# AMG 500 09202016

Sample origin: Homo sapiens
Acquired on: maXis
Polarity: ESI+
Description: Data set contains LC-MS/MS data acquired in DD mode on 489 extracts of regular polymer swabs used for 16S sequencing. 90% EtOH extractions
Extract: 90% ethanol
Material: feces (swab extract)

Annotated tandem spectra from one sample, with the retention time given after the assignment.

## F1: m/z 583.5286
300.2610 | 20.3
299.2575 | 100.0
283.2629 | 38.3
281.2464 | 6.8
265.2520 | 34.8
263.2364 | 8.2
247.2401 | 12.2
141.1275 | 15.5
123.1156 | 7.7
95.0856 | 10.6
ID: C36H71O5+; most likely C36H70O5 as [M+H]+. No structure assigned. Eluted at 8.5 min.
Peak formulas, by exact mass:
- 95.0856 = C7H11+
- 123.1156 = C9H15+
- 141.1275 = C9H17O+
- 247.2401 = C18H31+
- 263.2364 = C18H31O+
- 265.2520 = C18H33O+
- 281.2464 = C18H33O2+
- 283.2629 = C18H35O2+
- 299.2575 = C18H35O3+
Structure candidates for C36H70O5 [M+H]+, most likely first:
- 12-(12-hydroxyoctadecanoyloxy)octadecanoic acid, CCCCCCC(O)CCCCCCCCCCC(=O)OC(CCCCCC)CCCCCCCCCCC(=O)O: 0.07
- 12-(7-hydroxyoctadecanoyloxy)octadecanoic acid, CCCCCCCCCCCC(O)CCCCCC(=O)OC(CCCCCC)CCCCCCCCCCC(=O)O: 0.05
- 18-(18-hydroxyoctadecanoyloxy)octadecanoic acid, O=C(O)CCCCCCCCCCCCCCCCCOC(=O)CCCCCCCCCCCCCCCCCO: 0.03
- something else: 0.85

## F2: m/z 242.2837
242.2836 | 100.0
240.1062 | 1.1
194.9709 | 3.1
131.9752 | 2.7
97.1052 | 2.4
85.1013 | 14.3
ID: The ion is C16H36N+. Likely class: Organonitrogen compounds. Eluted at 12.3 min.
Peak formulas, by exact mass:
- 85.1013 = C6H13+
- 242.2836 = C16H36N+ (precursor)

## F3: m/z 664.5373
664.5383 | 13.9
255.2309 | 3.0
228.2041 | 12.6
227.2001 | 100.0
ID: C36H74NO9+; most likely C36H70O9 as [M+NH4]+. No structure assigned. Eluted at 7.7 min.
Peak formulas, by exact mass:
- 227.2001 = C14H27O2+
- 664.5383 = C36H74NO9+ (precursor)
Structure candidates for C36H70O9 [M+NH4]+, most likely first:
- CCCCCCCCCCCC(=O)OCCOCCOCCOCCOCCOCCOC(=O)CCCCCCCCCCC: 0.30
- something else: 0.70

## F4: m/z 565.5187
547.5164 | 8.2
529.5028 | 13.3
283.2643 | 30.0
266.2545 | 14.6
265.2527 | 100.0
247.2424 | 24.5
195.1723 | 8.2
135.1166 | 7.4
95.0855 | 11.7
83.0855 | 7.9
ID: The ion is C36H69O4+. Likely class: Fatty Acyls. Eluted at 9.9 min.
Peak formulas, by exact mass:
- 83.0855 = C6H11+
- 95.0855 = C7H11+
- 135.1166 = C10H15+
- 247.2424 = C18H31+
- 265.2527 = C18H33O+
- 283.2643 = C18H35O2+

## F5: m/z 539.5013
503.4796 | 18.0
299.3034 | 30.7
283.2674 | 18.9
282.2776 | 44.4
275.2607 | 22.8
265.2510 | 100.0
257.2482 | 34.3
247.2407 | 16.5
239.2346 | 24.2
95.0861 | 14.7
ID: The ion is C34H67O4+. Likely class: Fatty Acyls. Eluted at 10.0 min.
Peak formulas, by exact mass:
- 95.0861 = C7H11+
- 247.2407 = C18H31+
- 257.2482 = C16H33O2+
- 265.2510 = C18H33O+
- 503.4796 = C34H63O2+ (2 H2O lost)

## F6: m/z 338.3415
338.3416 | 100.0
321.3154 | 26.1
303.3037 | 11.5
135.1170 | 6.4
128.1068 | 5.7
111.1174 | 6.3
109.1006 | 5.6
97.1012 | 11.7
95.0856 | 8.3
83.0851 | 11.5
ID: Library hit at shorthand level: FA 22:1 amide | C22H43NO | [M+H]+. (fatty acid amide). Eluted at 7.5 min.
Peak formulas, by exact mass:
- 83.0851 = C6H11+
- 95.0856 = C7H11+
- 97.1012 = C7H13+
- 109.1006 = C8H13+
- 111.1174 = C8H15+
- 128.1068 = C7H14NO+
- 135.1170 = C10H15+
- 303.3037 = C22H39+ (H2O + NH3 lost)
- 321.3154 = C22H41O+ (NH3 lost)
- 338.3416 = C22H44NO+ (precursor)
